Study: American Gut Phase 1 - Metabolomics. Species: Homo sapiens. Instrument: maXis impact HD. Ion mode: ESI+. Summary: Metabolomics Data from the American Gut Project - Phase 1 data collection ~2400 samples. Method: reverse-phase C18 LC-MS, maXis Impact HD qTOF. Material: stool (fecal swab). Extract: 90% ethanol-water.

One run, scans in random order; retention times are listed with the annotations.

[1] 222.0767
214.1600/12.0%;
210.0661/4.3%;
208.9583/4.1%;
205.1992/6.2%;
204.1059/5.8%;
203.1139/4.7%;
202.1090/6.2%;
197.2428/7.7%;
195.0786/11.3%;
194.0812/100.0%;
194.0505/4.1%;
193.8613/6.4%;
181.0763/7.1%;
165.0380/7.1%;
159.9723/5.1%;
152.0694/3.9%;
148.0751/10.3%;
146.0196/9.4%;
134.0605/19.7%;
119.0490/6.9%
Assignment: The ion is C11H12NO4+. Confidence 0.98. Observed at 142 s.
Peaks: 119.0490 C8H7O+ (loss of C3H5NO3) | 134.0605 C8H8NO+ (loss of C3H4O3) | 194.0812 C10H12NO3+ (loss of CO)
Possible structures for C11H13NO5 [M+H-H2O]+ (probability): 3-[5-acetyl-4-(carboxymethyl)-1H-pyrrol-3-yl]propanoic acid, CC(=O)c1[nH]cc(CCC(=O)O)c1CC(=O)O 0.30 | other 0.70

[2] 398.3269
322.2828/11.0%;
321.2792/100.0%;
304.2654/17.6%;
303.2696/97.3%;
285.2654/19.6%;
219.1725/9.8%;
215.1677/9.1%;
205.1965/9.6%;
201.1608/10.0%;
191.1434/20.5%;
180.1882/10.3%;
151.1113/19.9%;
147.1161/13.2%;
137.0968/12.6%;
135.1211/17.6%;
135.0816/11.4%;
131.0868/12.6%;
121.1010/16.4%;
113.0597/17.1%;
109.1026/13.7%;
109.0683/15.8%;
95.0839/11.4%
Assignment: The ion is C23H44NO4+. Confidence 0.98. Observed at 442 s.
Peaks: 113.0597 C6H9O2+ | 121.1010 C9H13+ | 131.0868 C10H11+ | 135.0816 C9H11O+ | 137.0968 C9H13O+ | 191.1434 C13H19O+ | 205.1965 C15H25+ (loss of C8H19NO4) | 303.2696 C21H35O+ (loss of C2H9NO3) | 304.2654 C20H34NO+ (loss of C3H10O3) | 321.2792 C21H37O2+ (loss of C2H7NO2)

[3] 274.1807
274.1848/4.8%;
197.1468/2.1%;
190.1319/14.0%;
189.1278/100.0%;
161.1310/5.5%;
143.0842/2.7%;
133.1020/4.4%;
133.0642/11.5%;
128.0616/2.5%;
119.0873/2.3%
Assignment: The ion is C17H24NO2+. Another ion of the same compound would help confirm this. Confidence 0.94. Observed at 241 s.
Peaks: 133.1020 C10H13+ (loss of C7H11NO2) | 189.1278 C13H17O+ (loss of C4H7NO)

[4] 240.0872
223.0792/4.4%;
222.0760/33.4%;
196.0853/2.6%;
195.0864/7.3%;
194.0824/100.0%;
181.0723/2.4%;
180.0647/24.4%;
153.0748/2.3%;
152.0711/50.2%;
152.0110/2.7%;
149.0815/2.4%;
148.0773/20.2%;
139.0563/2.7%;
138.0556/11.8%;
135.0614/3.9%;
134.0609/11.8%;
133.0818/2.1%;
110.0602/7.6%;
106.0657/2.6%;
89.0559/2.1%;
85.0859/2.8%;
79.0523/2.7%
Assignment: Ion C11H14NO5+, likely [M+H]+ of C11H13NO5; structure open. Confidence 0.98. Observed at 143 s.
Peaks: 110.0602 C6H8NO+ (loss of C5H6O4) | 134.0609 C8H8NO+ (loss of C3H6O4) | 138.0556 C7H8NO2+ (loss of C4H6O3) | 152.0711 C8H10NO2+ (loss of C3H4O3) | 194.0824 C10H12NO3+ (loss of CH2O2) | 222.0760 C11H12NO4+ (loss of H2O)
Possible structures for C11H13NO5 [M+H]+ (probability): 3-[5-acetyl-4-(carboxymethyl)-1H-pyrrol-3-yl]propanoic acid, CC(=O)c1[nH]cc(CCC(=O)O)c1CC(=O)O 0.19 | other 0.81

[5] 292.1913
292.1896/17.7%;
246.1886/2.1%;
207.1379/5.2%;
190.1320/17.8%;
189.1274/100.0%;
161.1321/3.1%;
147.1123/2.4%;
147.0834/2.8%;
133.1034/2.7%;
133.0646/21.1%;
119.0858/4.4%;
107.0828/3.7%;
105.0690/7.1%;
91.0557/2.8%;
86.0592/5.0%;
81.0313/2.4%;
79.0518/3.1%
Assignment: The ion is C17H26NO3+. Another ion of the same compound would help confirm this. Confidence 0.93. Observed at 242 s.
Peaks: 119.0858 C9H11+ (loss of C8H15NO3) | 133.0646 C9H9O+ (loss of C8H17NO2) | 189.1274 C13H17O+ (loss of C4H9NO2) | 207.1379 C13H19O2+ (loss of C4H7NO) | 292.1896 precursor

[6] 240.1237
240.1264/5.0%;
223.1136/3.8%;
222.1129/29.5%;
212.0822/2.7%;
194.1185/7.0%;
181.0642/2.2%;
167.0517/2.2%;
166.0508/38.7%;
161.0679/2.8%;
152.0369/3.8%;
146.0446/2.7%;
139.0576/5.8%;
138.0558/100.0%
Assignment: Ion C12H18NO4+, likely [M+H]+ of C12H17NO4; structure open. Confidence 0.99. Observed at 165 s.
Peaks: 138.0558 C7H8NO2+ (loss of C5H10O2) | 166.0508 C8H8NO3+ (loss of C4H10O) | 194.1185 C11H16NO2+ (loss of CH2O2) | 222.1129 C12H16NO3+ (loss of H2O) | 240.1264 precursor

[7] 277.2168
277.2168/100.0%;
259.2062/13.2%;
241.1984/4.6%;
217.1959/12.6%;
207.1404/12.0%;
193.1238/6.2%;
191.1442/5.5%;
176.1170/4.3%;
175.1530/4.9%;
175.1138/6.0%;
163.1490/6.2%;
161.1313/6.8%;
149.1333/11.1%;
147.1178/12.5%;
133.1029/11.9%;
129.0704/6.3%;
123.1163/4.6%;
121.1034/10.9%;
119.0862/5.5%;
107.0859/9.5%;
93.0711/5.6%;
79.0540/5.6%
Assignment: The ion is C18H29O2+. Confidence 1.00. Observed at 293 s.
Peaks: 79.0540 C6H7+ (loss of C12H22O2) | 93.0711 C7H9+ (loss of C11H20O2) | 107.0859 C8H11+ (loss of C10H18O2) | 119.0862 C9H11+ (loss of C9H18O2) | 123.1163 C9H15+ (loss of C9H14O2) | 129.0704 C10H9+ (loss of C8H20O2) | 147.1178 C11H15+ (loss of C7H14O2) | 149.1333 C11H17+ (loss of C7H12O2) | 163.1490 C12H19+ (loss of C6H10O2) | 191.1442 C13H19O+ (loss of C5H10O) | 193.1238 C12H17O2+ (loss of C6H12) | 217.1959 C16H25+ (loss of C2H4O2) | 259.2062 C18H27O+ (loss of H2O) | 277.2168 precursor

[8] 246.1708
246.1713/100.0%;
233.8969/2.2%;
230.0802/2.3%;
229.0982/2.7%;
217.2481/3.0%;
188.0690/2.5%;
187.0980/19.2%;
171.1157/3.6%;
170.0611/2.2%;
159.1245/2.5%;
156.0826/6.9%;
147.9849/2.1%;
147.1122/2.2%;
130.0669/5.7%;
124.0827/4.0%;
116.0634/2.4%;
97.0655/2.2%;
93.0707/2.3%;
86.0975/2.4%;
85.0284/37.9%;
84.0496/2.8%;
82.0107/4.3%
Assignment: The ion is C12H24NO4+. Confidence 0.97. Observed at 132 s.
Peaks: 85.0284 C4H5O2+ (loss of C8H19NO2) | 86.0975 C5H12N+ (loss of C7H12O4) | 93.0707 C7H9+ (loss of C5H15NO4) | 97.0655 C6H9O+ (loss of C6H15NO3) | 187.0980 C9H15O4+ (loss of C3H9N) | 246.1713 precursor

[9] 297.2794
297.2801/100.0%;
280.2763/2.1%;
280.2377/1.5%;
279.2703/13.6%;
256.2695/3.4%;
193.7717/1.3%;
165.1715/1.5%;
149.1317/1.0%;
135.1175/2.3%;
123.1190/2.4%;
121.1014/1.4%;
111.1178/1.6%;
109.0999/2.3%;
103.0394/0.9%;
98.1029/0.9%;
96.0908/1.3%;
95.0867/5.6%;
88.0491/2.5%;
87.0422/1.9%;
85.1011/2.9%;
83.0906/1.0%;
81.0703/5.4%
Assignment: Ion C19H37O2+, likely [M+H]+ of C19H36O2; structure open. Confidence 0.90. Observed at 425 s.
Peaks: 81.0703 C6H9+ | 85.1011 C6H13+ | 95.0867 C7H11+ | 111.1178 C8H15+ (loss of C11H22O2) | 121.1014 C9H13+ (loss of C10H24O2) | 135.1175 C10H15+ (loss of C9H22O2) | 279.2703 C19H35O+ (loss of H2O) | 297.2801 precursor

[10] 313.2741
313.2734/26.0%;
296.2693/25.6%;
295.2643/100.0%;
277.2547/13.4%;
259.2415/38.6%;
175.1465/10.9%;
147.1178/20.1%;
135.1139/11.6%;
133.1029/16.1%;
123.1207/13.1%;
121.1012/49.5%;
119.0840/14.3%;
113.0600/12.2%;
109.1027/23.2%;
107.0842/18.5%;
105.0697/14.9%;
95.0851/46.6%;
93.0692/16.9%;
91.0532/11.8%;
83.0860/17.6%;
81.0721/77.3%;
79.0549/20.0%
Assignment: The ion is C19H37O3+. Another ion of the same compound would help confirm this. Confidence 0.95. Observed at 370 s.
Peaks: 79.0549 C6H7+ | 83.0860 C6H11+ | 95.0851 C7H11+ | 105.0697 C8H9+ | 113.0600 C6H9O2+ | 121.1012 C9H13+ (loss of C10H24O3) | 147.1178 C11H15+ (loss of C8H22O3) | 277.2547 C19H33O+ (loss of 2 H2O) | 295.2643 C19H35O2+ (loss of H2O) | 313.2734 precursor

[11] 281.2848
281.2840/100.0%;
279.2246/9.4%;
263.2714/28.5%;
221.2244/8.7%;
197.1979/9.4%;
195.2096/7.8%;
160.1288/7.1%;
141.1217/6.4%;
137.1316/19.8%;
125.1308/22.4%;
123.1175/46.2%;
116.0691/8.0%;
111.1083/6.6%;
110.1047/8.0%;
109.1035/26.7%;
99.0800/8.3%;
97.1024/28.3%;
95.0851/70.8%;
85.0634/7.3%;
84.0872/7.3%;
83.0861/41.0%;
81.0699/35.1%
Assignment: The ion is C19H37O+. Another ion of the same compound would help confirm this. Confidence 0.91. Observed at 417 s.
Peaks: 81.0699 C6H9+ | 83.0861 C6H11+ (loss of C13H26O) | 95.0851 C7H11+ (loss of C12H26O) | 97.1024 C7H13+ (loss of C12H24O) | 99.0800 C6H11O+ (loss of C13H26) | 123.1175 C9H15+ (loss of C10H22O) | 281.2840 precursor
